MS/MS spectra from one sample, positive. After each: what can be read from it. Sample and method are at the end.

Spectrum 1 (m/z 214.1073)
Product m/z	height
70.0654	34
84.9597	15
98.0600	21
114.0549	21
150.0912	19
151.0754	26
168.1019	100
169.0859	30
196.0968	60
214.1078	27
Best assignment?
C10H16NO4+; most likely C10H15NO4 as [M+H]+. No structure assigned. Likely class: Carboxylic acids and derivatives. Confidence 0.93. Retention time: 74 s.
Peak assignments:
- m/z 214.1078 C10H16NO4+ (precursor)
- m/z 196.0968 C10H14NO3+ (loss of H2O)
- m/z 169.0859 C9H13O3+ (loss of CH3NO)
- m/z 168.1019 C9H14NO2+ (loss of CH2O2)
- m/z 151.0754 C9H11O2+ (loss of CH5NO2)
- m/z 150.0912 C9H12NO+ (loss of CH2O2 + H2O)
- m/z 114.0549 C5H8NO2+
- m/z 98.0600 C5H8NO+
- m/z 70.0654 C4H8N+

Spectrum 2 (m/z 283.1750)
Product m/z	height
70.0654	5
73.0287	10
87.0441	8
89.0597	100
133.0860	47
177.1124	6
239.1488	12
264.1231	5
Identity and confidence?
[M+H]+ of Hexaethylene glycol (C12H26O7); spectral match. OCCOCCOCCOCCOCCOCCO. (Organooxygen compounds). Retention time: 73 s.
Peak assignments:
- m/z 239.1488 C10H23O6+ (loss of C2H4O)
- m/z 177.1124 C8H17O4+ from *CCOCCOCCOCCO
- m/z 133.0860 C6H13O3+ from *CCOCCOCCO
- m/z 89.0597 C4H9O2+ from *CCOCCO
- m/z 87.0441 C4H7O2+

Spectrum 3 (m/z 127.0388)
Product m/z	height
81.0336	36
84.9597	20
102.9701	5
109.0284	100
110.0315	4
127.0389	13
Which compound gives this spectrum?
Ion formula C6H7O3+; adduct and structure open. Confidence 1.00. Retention time: 65 s.
Peak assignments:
- m/z 127.0389 C6H7O3+ (precursor)
- m/z 109.0284 C6H5O2+ (loss of H2O)
- m/z 81.0336 C5H5O+ (loss of CH2O2)

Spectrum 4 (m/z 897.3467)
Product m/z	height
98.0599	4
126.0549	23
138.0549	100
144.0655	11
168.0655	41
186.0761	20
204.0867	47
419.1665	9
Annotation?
No annotation. Retention time: 86 s.

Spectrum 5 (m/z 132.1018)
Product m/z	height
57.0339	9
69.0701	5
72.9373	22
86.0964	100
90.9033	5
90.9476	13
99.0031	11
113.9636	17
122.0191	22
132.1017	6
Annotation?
C6H14NO2+; most likely C6H13NO2 as [M+H]+. No structure assigned. Likely class: Carboxylic acids and derivatives. Confidence 0.96. Retention time: 63 s.
Peak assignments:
- m/z 132.1017 C6H14NO2+ (precursor)
- m/z 86.0964 C5H12N+ (loss of CH2O2)
- m/z 69.0701 C5H9+ (loss of CH5NO2)
- m/z 57.0339 C3H5O+ (loss of C3H9NO)
Chance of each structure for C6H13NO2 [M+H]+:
- Leucine, CC(C)CC(N)C(=O)O: 0.17
- Isoleucine, CCC(C)C(N)C(=O)O: 0.12
- Norleucine, CCCCC(N)C(=O)O: 0.05
- none of these: 0.66

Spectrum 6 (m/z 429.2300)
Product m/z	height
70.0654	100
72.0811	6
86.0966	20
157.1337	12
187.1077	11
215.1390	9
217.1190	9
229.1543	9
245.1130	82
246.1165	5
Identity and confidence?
C19H33N4O7+; most likely C19H32N4O7 as [M+H]+. No structure assigned. Likely class: Polypeptides. Confidence 0.99. Retention time: 77 s.
Peak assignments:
- m/z 245.1130 C10H17N2O5+
- m/z 229.1543 C11H21N2O3+
- m/z 217.1190 C9H17N2O4+
- m/z 215.1390 C10H19N2O3+
- m/z 187.1077 C8H15N2O3+
- m/z 157.1337 C8H17N2O+
- m/z 86.0966 C5H12N+
- m/z 72.0811 C4H10N+
- m/z 70.0654 C4H8N+

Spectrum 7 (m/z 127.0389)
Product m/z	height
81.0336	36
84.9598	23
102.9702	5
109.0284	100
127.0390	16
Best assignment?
Ion formula C6H7O3+; adduct and structure open. Confidence 1.00. Retention time: 99 s.
Peak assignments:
- m/z 127.0390 C6H7O3+ (precursor)
- m/z 109.0284 C6H5O2+ (loss of H2O)
- m/z 81.0336 C5H5O+ (loss of CH2O2)

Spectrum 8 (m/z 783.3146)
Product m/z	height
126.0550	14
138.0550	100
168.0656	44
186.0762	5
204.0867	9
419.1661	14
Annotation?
Not annotated. Retention time: 87 s.

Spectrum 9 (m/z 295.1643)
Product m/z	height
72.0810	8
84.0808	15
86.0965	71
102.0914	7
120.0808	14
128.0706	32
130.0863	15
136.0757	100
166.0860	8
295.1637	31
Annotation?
[M+H]+ of C15H22N2O4: H-Leu-Tyr-OH, CC(C)CC(N)C(=O)NC(Cc1ccc(O)cc1)C(=O)O, or an isomer much like it. Likely class: Carboxylic acids and derivatives. Confidence 0.93. Retention time: 72 s.
Peak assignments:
- m/z 295.1637 C15H23N2O4+ (precursor)
- m/z 166.0860 C9H12NO2+
- m/z 136.0757 C8H10NO+
- m/z 130.0863 C6H12NO2+
- m/z 128.0706 C6H10NO2+
- m/z 120.0808 C8H10N+
- m/z 102.0914 C5H12NO+
- m/z 86.0965 C5H12N+
- m/z 84.0808 C5H10N+
- m/z 72.0810 C4H10N+
Chance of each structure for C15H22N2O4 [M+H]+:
- H-Leu-Tyr-OH, CC(C)CC(N)C(=O)NC(Cc1ccc(O)cc1)C(=O)O: 0.44
- Ile-Tyr, CCC(C)C(N)C(=O)NC(Cc1ccc(O)cc1)C(=O)O: 0.07
- none of these: 0.49

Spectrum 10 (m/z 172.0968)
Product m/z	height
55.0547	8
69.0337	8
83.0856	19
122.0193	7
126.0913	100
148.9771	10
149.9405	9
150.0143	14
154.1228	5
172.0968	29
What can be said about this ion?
C8H14NO3+; most likely C8H13NO3 as [M+H]+. No structure assigned. Confidence 0.94. Retention time: 99 s.
Peak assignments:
- m/z 172.0968 C8H14NO3+ (precursor)
- m/z 126.0913 C7H12NO+ (loss of CH2O2)
- m/z 83.0856 C6H11+ (loss of C2H3NO3)
- m/z 69.0337 C4H5O+
- m/z 55.0547 C4H7+

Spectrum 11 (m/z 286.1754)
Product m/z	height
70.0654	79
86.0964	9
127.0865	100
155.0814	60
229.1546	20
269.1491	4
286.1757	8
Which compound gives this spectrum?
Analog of diprotin A (CCC(C)C(N)C(=O)N1CCCC1C(=O)NC(C(=O)O)C(C)CC); mass difference -56.0626, -C4H8. 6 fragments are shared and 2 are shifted. Formula C13H23N3O4, [M+H]+. The formula is firmer than the structure. Retention time: 65 s.
Peak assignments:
- m/z 286.1757 C13H24N3O4+ (precursor)
- m/z 229.1546 C11H21N2O3+ (loss of C2H3NO)
- m/z 155.0814 C7H11N2O2+
- m/z 127.0865 C6H11N2O+
- m/z 86.0964 C5H12N+
- m/z 70.0654 C4H8N+

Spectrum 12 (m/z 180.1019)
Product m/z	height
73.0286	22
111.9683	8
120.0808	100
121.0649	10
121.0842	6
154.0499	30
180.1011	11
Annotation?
C10H14NO2+; most likely C10H13NO2 as [M+H]+. No structure assigned. Confidence 1.00. Retention time: 81 s.
Peak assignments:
- m/z 180.1011 C10H14NO2+ (precursor)
- m/z 121.0649 C8H9O+ (loss of C2H5NO)
- m/z 120.0808 C8H10N+ (loss of C2H4O2)
- m/z 73.0286 C3H5O2+
Chance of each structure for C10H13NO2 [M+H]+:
- Methyl l-phenylalaninate, COC(=O)C(N)Cc1ccccc1: 0.35
- none of these: 0.65

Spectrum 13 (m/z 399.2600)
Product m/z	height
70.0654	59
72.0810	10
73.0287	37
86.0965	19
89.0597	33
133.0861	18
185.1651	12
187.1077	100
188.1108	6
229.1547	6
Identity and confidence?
C19H35N4O5+; most likely C19H34N4O5 as [M+H]+. No structure assigned. Likely class: Polypeptides. Confidence 0.95. Retention time: 76 s.
Peak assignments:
- m/z 229.1547 C11H21N2O3+
- m/z 187.1077 C8H15N2O3+
- m/z 185.1651 C10H21N2O+
- m/z 86.0965 C5H12N+
- m/z 73.0287 C3H5O2+
- m/z 72.0810 C4H10N+
- m/z 70.0654 C4H8N+
Chance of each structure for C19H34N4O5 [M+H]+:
- CC(C)CC(N)C(=O)NC(C(=O)N1CCCC1C(=O)NC(C)C(=O)O)C(C)C (in silico): 0.06
- CCC(C)C(N)C(=O)NC(C(=O)N1CCCC1C(=O)NC(C)C(=O)O)C(C)C (in silico): 0.04
- CCC(C)C(NC(=O)C(N)C(C)C)C(=O)N1CCCC1C(=O)NC(C)C(=O)O (in silico): 0.04
- none of these: 0.86

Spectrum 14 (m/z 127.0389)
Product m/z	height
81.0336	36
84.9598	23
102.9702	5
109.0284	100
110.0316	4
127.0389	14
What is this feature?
Ion formula C6H7O3+; adduct and structure open. Confidence 1.00. Retention time: 76 s.
Peak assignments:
- m/z 127.0389 C6H7O3+ (precursor)
- m/z 109.0284 C6H5O2+ (loss of H2O)
- m/z 81.0336 C5H5O+ (loss of CH2O2)

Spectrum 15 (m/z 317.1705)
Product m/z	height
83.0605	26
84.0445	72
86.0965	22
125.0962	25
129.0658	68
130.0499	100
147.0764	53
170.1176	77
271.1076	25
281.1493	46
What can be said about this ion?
C14H25N2O6+; most likely C14H24N2O6 as [M+H]+. No structure assigned. Likely class: Carboxylic acids and derivatives. Confidence 0.97. Retention time: 112 s.
Peak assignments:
- m/z 281.1493 C14H21N2O4+ (loss of 2 H2O)
- m/z 170.1176 C9H16NO2+
- m/z 147.0764 C5H11N2O3+
- m/z 130.0499 C5H8NO3+
- m/z 129.0658 C5H9N2O2+
- m/z 125.0962 C8H13O+
- m/z 86.0965 C5H12N+
- m/z 84.0445 C4H6NO+
- m/z 83.0605 C4H7N2+
Chance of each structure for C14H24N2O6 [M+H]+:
- NC(=O)CCC(NC(=O)CCCCCCCC(=O)O)C(=O)O (in silico): 0.20
- none of these: 0.80

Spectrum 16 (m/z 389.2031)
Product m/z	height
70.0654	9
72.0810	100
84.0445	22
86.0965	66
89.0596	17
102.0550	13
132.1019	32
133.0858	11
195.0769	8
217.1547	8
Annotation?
C16H29N4O7+; most likely C16H28N4O7 as [M+H]+. No structure assigned. Confidence 0.96. Retention time: 66 s.
Peak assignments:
- m/z 217.1547 C10H21N2O3+
- m/z 195.0769 C9H11N2O3+
- m/z 133.0858 C6H13O3+
- m/z 132.1019 C6H14NO2+
- m/z 102.0550 C4H8NO2+
- m/z 89.0596 C4H9O2+
- m/z 86.0965 C5H12N+
- m/z 84.0445 C4H6NO+
- m/z 72.0810 C4H10N+
- m/z 70.0654 C4H8N+

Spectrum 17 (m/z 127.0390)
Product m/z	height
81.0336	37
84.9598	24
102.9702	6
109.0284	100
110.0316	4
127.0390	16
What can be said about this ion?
Ion formula C6H7O3+; adduct and structure open. Confidence 1.00. Retention time: 111 s.
Peak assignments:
- m/z 127.0390 C6H7O3+ (precursor)
- m/z 109.0284 C6H5O2+ (loss of H2O)
- m/z 81.0336 C5H5O+ (loss of CH2O2)

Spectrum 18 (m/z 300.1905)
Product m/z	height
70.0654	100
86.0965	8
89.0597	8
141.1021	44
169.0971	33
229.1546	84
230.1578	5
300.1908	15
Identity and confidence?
Level 3: related to the [M+H]+ ion of diprotin A, CCC(C)C(N)C(=O)N1CCCC1C(=O)NC(C(=O)O)C(C)CC, with -C3H6 (-42.0470 Da). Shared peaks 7, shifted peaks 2. Ion C14H26N3O4+, neutral C14H25N3O4. Retention time: 66 s.
Peak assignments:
- m/z 300.1908 C14H26N3O4+ (precursor)
- m/z 229.1546 C11H21N2O3+ (loss of C3H5NO)
- m/z 169.0971 C8H13N2O2+
- m/z 141.1021 C7H13N2O+
- m/z 86.0965 C5H12N+
- m/z 70.0654 C4H8N+

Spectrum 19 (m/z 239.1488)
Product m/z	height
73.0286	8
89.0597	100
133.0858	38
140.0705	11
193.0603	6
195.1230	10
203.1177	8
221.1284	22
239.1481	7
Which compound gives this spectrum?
Ion formula C10H23O6+; adduct and structure open. Likely class: Organooxygen compounds. Possibly formed in the source. Confidence 1.00. Retention time: 71 s.
Peak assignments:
- m/z 239.1481 C10H23O6+ (precursor)
- m/z 195.1230 C8H19O5+ (loss of C2H4O)
- m/z 133.0858 C6H13O3+
- m/z 89.0597 C4H9O2+
- m/z 73.0286 C3H5O2+

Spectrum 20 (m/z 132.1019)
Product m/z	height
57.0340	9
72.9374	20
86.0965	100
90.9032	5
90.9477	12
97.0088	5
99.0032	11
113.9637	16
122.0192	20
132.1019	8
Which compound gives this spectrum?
C6H14NO2+; most likely C6H13NO2 as [M+H]+. No structure assigned. Likely class: Carboxylic acids and derivatives. Confidence 0.96. Retention time: 82 s.
Peak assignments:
- m/z 132.1019 C6H14NO2+ (precursor)
- m/z 86.0965 C5H12N+ (loss of CH2O2)
- m/z 57.0340 C3H5O+ (loss of C3H9NO)
Chance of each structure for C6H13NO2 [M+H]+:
- Leucine, CC(C)CC(N)C(=O)O: 0.17
- Isoleucine, CCC(C)C(N)C(=O)O: 0.12
- Norleucine, CCCCC(N)C(=O)O: 0.05
- none of these: 0.66

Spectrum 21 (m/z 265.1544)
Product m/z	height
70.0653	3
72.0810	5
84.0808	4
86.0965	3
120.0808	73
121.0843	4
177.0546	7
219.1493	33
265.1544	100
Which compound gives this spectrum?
Formula C14H20N2O3, ion [M+H]+. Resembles Phenylalanylvaline (CC(C)C(NC(=O)C(N)Cc1ccccc1)C(=O)O) but not peak for peak; possibly an isomer. (Carboxylic acids and derivatives). Retention time: 81 s.
Peak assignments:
- m/z 265.1544 C14H21N2O3+ (precursor)
- m/z 219.1493 C13H19N2O+ (loss of CH2O2)
- m/z 120.0808 C8H10N+
- m/z 86.0965 C5H12N+
- m/z 84.0808 C5H10N+
- m/z 72.0810 C4H10N+
- m/z 70.0653 C4H8N+

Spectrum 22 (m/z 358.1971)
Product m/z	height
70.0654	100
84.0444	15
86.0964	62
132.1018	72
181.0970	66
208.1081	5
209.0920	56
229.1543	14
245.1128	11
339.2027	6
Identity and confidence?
C16H28N3O6+; most likely C16H27N3O6 as [M+H]+. No structure assigned. Confidence 0.96. Retention time: 66 s.
Peak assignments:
- m/z 245.1128 C10H17N2O5+
- m/z 229.1543 C11H21N2O3+
- m/z 209.0920 C10H13N2O3+
- m/z 208.1081 C10H14N3O2+
- m/z 181.0970 C9H13N2O2+
- m/z 132.1018 C6H14NO2+
- m/z 86.0964 C5H12N+
- m/z 84.0444 C4H6NO+
- m/z 70.0654 C4H8N+
Chance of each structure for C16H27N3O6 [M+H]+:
- Pro-Glu-Ile, CCC(C)C(NC(=O)C(CCC(=O)O)NC(=O)C1CCCN1)C(=O)O: 0.12
- Glu-Ile-Pro, CCC(C)C(NC(=O)C(N)CCC(=O)O)C(=O)N1CCCC1C(=O)O: 0.03
- none of these: 0.85

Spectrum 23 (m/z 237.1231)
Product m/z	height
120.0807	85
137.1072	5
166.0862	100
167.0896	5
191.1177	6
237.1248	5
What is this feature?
C12H17N2O3+; most likely C12H16N2O3 as [M+H]+. No structure assigned. Likely class: Carboxylic acids and derivatives. Confidence 0.98. Retention time: 60 s.
Peak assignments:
- m/z 237.1248 C12H17N2O3+ (precursor)
- m/z 191.1177 C11H15N2O+ (loss of CH2O2)
- m/z 166.0862 C9H12NO2+ (loss of C3H5NO)
- m/z 137.1072 C8H13N2+
- m/z 120.0807 C8H10N+
Chance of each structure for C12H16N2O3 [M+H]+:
- Ala-phe, CC(N)C(=O)NC(Cc1ccccc1)C(=O)O: 0.30
- none of these: 0.70

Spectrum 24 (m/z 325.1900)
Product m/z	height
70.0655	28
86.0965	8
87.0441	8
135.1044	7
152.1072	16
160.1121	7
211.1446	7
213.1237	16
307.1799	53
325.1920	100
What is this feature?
Ion formula C20H25N2O2+; adduct and structure open. Confidence 0.99. Retention time: 79 s.
Peak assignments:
- m/z 325.1920 C20H25N2O2+ (precursor)
- m/z 307.1799 C20H23N2O+ (loss of H2O)
- m/z 211.1446 C11H19N2O2+
- m/z 160.1121 C11H14N+
- m/z 152.1072 C9H14NO+
- m/z 135.1044 C9H13N+•
- m/z 87.0441 C4H7O2+
- m/z 86.0965 C5H12N+
- m/z 70.0655 C4H8N+

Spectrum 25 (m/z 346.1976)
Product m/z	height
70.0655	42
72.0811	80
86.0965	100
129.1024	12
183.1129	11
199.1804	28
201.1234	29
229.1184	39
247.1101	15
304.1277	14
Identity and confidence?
C15H28N3O6+; most likely C15H27N3O6 as [M+H]+. No structure assigned. Confidence 0.96. Retention time: 79 s.
Peak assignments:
- m/z 229.1184 C10H17N2O4+
- m/z 201.1234 C9H17N2O3+
- m/z 199.1804 C11H23N2O+
- m/z 183.1129 C9H15N2O2+
- m/z 129.1024 C6H13N2O+
- m/z 86.0965 C5H12N+
- m/z 72.0811 C4H10N+
- m/z 70.0655 C4H8N+

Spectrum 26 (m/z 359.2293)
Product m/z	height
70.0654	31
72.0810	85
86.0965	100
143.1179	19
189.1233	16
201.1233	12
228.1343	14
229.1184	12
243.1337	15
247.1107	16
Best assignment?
C16H31N4O5+; most likely C16H30N4O5 as [M+H]+. No structure assigned. Confidence 0.93. Retention time: 104 s.
Peak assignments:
- m/z 243.1337 C11H19N2O4+
- m/z 229.1184 C10H17N2O4+
- m/z 228.1343 C10H18N3O3+
- m/z 201.1233 C9H17N2O3+
- m/z 189.1233 C8H17N2O3+
- m/z 143.1179 C7H15N2O+
- m/z 86.0965 C5H12N+
- m/z 72.0810 C4H10N+
- m/z 70.0654 C4H8N+

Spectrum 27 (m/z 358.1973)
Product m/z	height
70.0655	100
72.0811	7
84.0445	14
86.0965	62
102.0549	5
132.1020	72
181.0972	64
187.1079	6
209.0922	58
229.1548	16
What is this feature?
C16H28N3O6+; most likely C16H27N3O6 as [M+H]+. No structure assigned. Likely class: Carboxylic acids and derivatives. Confidence 0.97. Retention time: 77 s.
Peak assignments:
- m/z 229.1548 C11H21N2O3+
- m/z 209.0922 C10H13N2O3+
- m/z 187.1079 C8H15N2O3+
- m/z 181.0972 C9H13N2O2+
- m/z 132.1020 C6H14NO2+
- m/z 102.0549 C4H8NO2+
- m/z 86.0965 C5H12N+
- m/z 84.0445 C4H6NO+
- m/z 72.0811 C4H10N+
- m/z 70.0655 C4H8N+
Chance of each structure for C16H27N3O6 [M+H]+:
- Pro-Glu-Ile, CCC(C)C(NC(=O)C(CCC(=O)O)NC(=O)C1CCCN1)C(=O)O: 0.12
- Glu-Ile-Pro, CCC(C)C(NC(=O)C(N)CCC(=O)O)C(=O)N1CCCC1C(=O)O: 0.03
- none of these: 0.85

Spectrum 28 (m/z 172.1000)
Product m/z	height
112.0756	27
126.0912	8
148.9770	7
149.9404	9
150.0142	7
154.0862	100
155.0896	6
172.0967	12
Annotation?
No confident match or formula. Retention time: 63 s.

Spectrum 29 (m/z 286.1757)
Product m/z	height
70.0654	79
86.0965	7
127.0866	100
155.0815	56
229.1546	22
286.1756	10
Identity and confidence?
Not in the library, but it fragments like diprotin A (CCC(C)C(N)C(=O)N1CCCC1C(=O)NC(C(=O)O)C(C)CC) offset by -56.0626 = -C4H8. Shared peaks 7, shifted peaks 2. Likely C13H23N3O4, observed as [M+H]+. Treat the relationship as a lead only. Retention time: 76 s.
Peak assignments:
- m/z 286.1756 C13H24N3O4+ (precursor)
- m/z 229.1546 C11H21N2O3+ (loss of C2H3NO)
- m/z 155.0815 C7H11N2O2+
- m/z 127.0866 C6H11N2O+
- m/z 86.0965 C5H12N+
- m/z 70.0654 C4H8N+

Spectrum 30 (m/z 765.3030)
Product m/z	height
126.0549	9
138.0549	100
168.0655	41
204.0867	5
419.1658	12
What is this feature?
Unknown. Retention time: 97 s.

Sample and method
Source given for the study: environmental samples
MS platform: Q Exactive
Study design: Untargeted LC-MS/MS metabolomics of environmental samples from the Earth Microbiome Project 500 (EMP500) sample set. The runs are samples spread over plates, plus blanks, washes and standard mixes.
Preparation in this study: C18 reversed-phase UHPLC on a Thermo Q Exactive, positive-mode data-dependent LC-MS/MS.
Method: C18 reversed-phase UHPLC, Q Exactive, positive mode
Study: EMP 500 Metabolomics
